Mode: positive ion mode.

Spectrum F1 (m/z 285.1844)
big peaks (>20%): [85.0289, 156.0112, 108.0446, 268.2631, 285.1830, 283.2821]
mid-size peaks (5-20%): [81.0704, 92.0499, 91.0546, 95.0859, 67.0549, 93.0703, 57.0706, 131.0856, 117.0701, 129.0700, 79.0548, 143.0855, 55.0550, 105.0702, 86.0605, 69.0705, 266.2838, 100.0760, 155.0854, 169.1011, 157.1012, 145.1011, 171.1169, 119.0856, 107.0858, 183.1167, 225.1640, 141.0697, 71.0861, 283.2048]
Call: Composition C19H25O2+; not identified further. Retention time: 2.8 min.
Peak assignments: 55.0550: C4H7+; 57.0706: C4H9+; 67.0549: C5H7+; 69.0705: C5H9+; 71.0861: C5H11+; 79.0548: C6H7+; 81.0704: C6H9+; 85.0289: C4H5O2+; 91.0546: C7H7+; 93.0703: C7H9+; 95.0859: C7H11+; 105.0702: C8H9+; 107.0858: C8H11+; 117.0701: C9H9+; 119.0856: C9H11+; 129.0700: C10H9+; 131.0856: C10H11+; 141.0697: C11H9+; 143.0855: C11H11+; 145.1011: C11H13+; 155.0854: C12H11+; 157.1012: C12H13+; 169.1011: C13H13+; 171.1169: C13H15+; 183.1167: C14H15+; 225.1640: C17H21+ loss of C2H4O2; 285.1830: C19H25O2+ (precursor)

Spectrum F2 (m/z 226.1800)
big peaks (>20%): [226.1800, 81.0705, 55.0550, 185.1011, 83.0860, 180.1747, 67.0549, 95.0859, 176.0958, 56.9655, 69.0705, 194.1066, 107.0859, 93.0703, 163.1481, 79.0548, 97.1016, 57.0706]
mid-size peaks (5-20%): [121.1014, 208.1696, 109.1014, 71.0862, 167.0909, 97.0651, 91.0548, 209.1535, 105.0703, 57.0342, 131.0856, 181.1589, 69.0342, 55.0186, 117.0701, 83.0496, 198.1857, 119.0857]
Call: Composition C13H24NO2+; not identified further. Retention time: 2.5 min.
Peak assignments: 55.0186: C3H3O+; 55.0550: C4H7+; 57.0342: C3H5O+; 57.0706: C4H9+; 67.0549: C5H7+; 69.0342: C4H5O+; 69.0705: C5H9+; 71.0862: C5H11+; 79.0548: C6H7+; 81.0705: C6H9+; 83.0496: C5H7O+; 83.0860: C6H11+; 91.0548: C7H7+; 93.0703: C7H9+; 95.0859: C7H11+; 97.0651: C6H9O+; 97.1016: C7H13+; 105.0703: C8H9+; 107.0859: C8H11+; 109.1014: C8H13+; 117.0701: C9H9+; 119.0857: C9H11+; 121.1014: C9H13+; 131.0856: C10H11+ loss of C3H13NO2; 163.1481: C12H19+ loss of CH5NO2; 180.1747: C12H22N+ loss of CH2O2; 181.1589: C12H21O+ loss of CH3NO; 198.1857: C12H24NO+ loss of CO; 208.1696: C13H22NO+ loss of H2O; 209.1535: C13H21O2+ loss of NH3; 226.1800: C13H24NO2+ (precursor)
Ranked candidates for C13H25NO3 [M+H-H2O]+: 13-amino-13-oxotridecanoic acid, NC(=O)CCCCCCCCCCCC(=O)O (in silico) (11%); none of these (89%)

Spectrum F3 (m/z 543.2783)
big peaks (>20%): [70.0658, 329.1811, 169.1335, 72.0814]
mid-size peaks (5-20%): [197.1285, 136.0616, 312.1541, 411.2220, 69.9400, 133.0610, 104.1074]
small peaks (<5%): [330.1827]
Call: C23H39N6O9+; most likely C23H38N6O9 as [M+H]+. No structure assigned. Likely class: Polypeptides. Retention time: 1.2 min.
Peak assignments: 70.0658: C4H8N+; 72.0814: C4H10N+; 104.1074: C5H14NO+; 133.0610: C4H9N2O3+; 169.1335: C9H17N2O+; 197.1285: C10H17N2O2+; 329.1811: C13H29O9+; 411.2220: C14H31N6O8+
Ranked candidates for C23H38N6O9 [M+H]+: CC(C)C(N)C(=O)NC(CC(=O)O)C(=O)N1CCCC1C(=O)NC(C(=O)NC(CC(N)=O)C(=O)O)C(C)C (in silico) (20%); none of these (80%)

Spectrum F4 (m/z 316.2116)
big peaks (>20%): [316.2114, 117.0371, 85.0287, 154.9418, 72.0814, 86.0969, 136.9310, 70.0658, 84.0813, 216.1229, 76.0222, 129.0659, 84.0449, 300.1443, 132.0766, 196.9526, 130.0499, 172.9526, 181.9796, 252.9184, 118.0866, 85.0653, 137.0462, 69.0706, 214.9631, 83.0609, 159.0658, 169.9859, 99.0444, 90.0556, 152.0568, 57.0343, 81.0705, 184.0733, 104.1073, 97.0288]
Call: Level 3: CAR 9:1;O | C16H29NO5 | [M+H]+. Retention time: 1.1 min.
Peak assignments: 57.0343: C3H5O+; 69.0706: C5H9+; 70.0658: C4H8N+; 72.0814: C4H10N+; 81.0705: C6H9+; 84.0449: C4H6NO+; 84.0813: C5H10N+; 85.0287: C4H5O2+; 85.0653: C5H9O+; 86.0969: C5H12N+; 90.0556: C3H8NO2+; 97.0288: C5H5O2+; 99.0444: C5H7O2+; 104.1073: C5H14NO+; 118.0866: C5H12NO2+; 130.0499: C5H8NO3+; 152.0568: C4H10NO5+; 159.0658: C7H11O4+; 184.0733: C9H12O4+•; 216.1229: C10H18NO4+; 316.2114: C16H30NO5+ (precursor)

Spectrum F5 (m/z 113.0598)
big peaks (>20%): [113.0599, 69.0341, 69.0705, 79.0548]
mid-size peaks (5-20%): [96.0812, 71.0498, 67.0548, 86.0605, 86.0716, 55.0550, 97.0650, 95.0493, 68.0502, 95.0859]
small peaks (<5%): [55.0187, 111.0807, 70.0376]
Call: Tentative composition C6H9O2+. Retention time: 0.0 min.
Peak assignments: 55.0187: C3H3O+ loss of C3H6O; 55.0550: C4H7+ loss of C2H2O2; 67.0548: C5H7+ loss of CH2O2; 69.0341: C4H5O+ loss of C2H4O; 69.0705: C5H9+ loss of CO2; 71.0498: C4H7O+ loss of C2H2O; 95.0493: C6H7O+ loss of H2O; 113.0599: C6H9O2+ (precursor)

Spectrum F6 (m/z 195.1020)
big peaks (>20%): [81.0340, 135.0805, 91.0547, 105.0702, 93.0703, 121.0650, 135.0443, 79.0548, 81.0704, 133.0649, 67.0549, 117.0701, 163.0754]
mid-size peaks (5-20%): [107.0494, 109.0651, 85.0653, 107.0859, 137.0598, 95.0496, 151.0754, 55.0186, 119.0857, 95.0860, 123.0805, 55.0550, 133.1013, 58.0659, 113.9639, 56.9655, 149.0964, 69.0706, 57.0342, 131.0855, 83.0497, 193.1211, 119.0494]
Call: Composition C11H15O3+; not identified further. Retention time: 2.4 min.
Peak assignments: 55.0186: C3H3O+; 55.0550: C4H7+; 57.0342: C3H5O+; 67.0549: C5H7+; 69.0706: C5H9+; 79.0548: C6H7+; 81.0340: C5H5O+; 81.0704: C6H9+; 83.0497: C5H7O+; 85.0653: C5H9O+; 91.0547: C7H7+; 93.0703: C7H9+; 95.0496: C6H7O+; 95.0860: C7H11+; 105.0702: C8H9+ loss of C3H6O3; 107.0494: C7H7O+ loss of C4H8O2; 107.0859: C8H11+ loss of C3H4O3; 109.0651: C7H9O+ loss of C4H6O2; 117.0701: C9H9+ loss of C2H6O3; 119.0494: C8H7O+ loss of C3H8O2; 119.0857: C9H11+ loss of C2H4O3; 121.0650: C8H9O+ loss of C3H6O2; 123.0805: C8H11O+ loss of C3H4O2; 131.0855: C10H11+ loss of CH2O2 + H2O; 133.0649: C9H9O+ loss of C2H6O2; 133.1013: C10H13+ loss of CH2O3; 135.0443: C8H7O2+ loss of C3H8O; 135.0805: C9H11O+ loss of C2H4O2; 137.0598: C8H9O2+ loss of C3H6O; 149.0964: C10H13O+ loss of CH2O2; 151.0754: C9H11O2+ loss of C2H4O; 163.0754: C10H11O2+ loss of CH4O

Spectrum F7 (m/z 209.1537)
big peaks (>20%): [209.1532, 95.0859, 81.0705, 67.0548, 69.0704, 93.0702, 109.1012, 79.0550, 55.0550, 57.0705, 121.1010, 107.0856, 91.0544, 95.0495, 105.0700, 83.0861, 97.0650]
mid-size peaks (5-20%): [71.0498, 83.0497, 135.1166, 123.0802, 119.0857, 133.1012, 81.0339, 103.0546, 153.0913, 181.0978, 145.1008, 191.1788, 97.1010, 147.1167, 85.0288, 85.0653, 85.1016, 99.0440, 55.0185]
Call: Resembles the [M+H]+ spectrum of FA 18:4 (m/z 277.2162); the precursor differs by -C5H8. 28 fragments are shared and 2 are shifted. Formula C13H20O2, [M+H]+. Treat the relationship as a lead only. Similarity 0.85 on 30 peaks. Retention time: 0.1 min.
Peak assignments: 55.0185: C3H3O+; 55.0550: C4H7+; 57.0705: C4H9+; 67.0548: C5H7+; 69.0704: C5H9+; 71.0498: C4H7O+; 79.0550: C6H7+; 81.0339: C5H5O+; 81.0705: C6H9+; 83.0497: C5H7O+; 83.0861: C6H11+; 85.0653: C5H9O+; 91.0544: C7H7+; 93.0702: C7H9+; 95.0495: C6H7O+; 95.0859: C7H11+; 97.0650: C6H9O+; 97.1010: C7H13+; 103.0546: C8H7+; 105.0700: C8H9+; 107.0856: C8H11+; 109.1012: C8H13+; 119.0857: C9H11+ loss of C4H10O2; 121.1010: C9H13+ loss of C4H8O2; 133.1012: C10H13+ loss of C3H8O2; 135.1166: C10H15+ loss of C3H6O2; 145.1008: C11H13+ loss of C2H8O2; 147.1167: C11H15+ loss of C2H6O2; 209.1532: C13H21O2+ (precursor)

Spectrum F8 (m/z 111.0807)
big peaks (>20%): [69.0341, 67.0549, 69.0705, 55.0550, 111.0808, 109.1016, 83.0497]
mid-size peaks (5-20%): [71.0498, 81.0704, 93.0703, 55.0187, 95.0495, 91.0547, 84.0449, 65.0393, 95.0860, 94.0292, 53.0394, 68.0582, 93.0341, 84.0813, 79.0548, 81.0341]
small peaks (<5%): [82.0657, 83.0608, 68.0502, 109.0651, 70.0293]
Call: Composition C7H11O+; not identified further. Possibly formed in the source. Retention time: 0.1 min.
Peak assignments: 53.0394: C4H5+ loss of C3H6O; 55.0187: C3H3O+ loss of C4H8; 55.0550: C4H7+ loss of C3H4O; 65.0393: C5H5+ loss of C2H6O; 67.0549: C5H7+ loss of C2H4O; 69.0341: C4H5O+ loss of C3H6; 69.0705: C5H9+ loss of C2H2O; 71.0498: C4H7O+ loss of C3H4; 79.0548: C6H7+ loss of CH4O; 81.0341: C5H5O+ loss of C2H6; 81.0704: C6H9+ loss of CH2O; 83.0497: C5H7O+ loss of C2H4; 93.0703: C7H9+ loss of H2O; 95.0495: C6H7O+ loss of CH4; 111.0808: C7H11O+ (precursor)

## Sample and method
Source: Mus musculus
Mass spectrometer: Q Exactive
This injection: material: heart slices; latitude and longitude as deposited: 35.19 N, 97.44 W; extract: methanol-water (1:1); method: C8 column, positive mode, Q Exactive
Study: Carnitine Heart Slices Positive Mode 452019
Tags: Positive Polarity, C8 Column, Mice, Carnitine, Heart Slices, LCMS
